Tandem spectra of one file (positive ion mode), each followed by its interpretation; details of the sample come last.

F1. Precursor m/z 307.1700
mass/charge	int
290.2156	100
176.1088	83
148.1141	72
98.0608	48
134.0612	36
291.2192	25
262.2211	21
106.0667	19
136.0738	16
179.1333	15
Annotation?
Unassigned. RT = 4.7 min

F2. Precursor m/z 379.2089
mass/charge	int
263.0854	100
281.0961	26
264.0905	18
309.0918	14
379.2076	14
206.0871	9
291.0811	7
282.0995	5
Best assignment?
No confident match or formula. RT = 5.1 min

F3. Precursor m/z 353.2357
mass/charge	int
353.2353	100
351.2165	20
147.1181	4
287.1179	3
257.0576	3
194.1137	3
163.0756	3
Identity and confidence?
Unassigned. RT = 5.2 min

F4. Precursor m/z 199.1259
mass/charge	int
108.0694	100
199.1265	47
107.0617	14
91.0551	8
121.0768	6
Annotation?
Ion C13H15N2+, likely [M+H]+ of C13H14N2; structure open. RT = 5.4 min.
Peak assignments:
- 121.0768 = C7H9N2+ (C6H6 lost)
- 107.0617 = C6H7N2+ (C7H8 lost)
- 91.0551 = C7H7+

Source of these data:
Source given for the study: food metagenome
MS platform: maXis
Method: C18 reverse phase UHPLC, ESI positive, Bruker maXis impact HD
Material: Chocolate_syrup_thin_type
Setting: solid material, frozen
Extract: ethanol-water (19:1)
Food category: food_source_plant
Study: GFOP - Food - Beverage - Data set 1
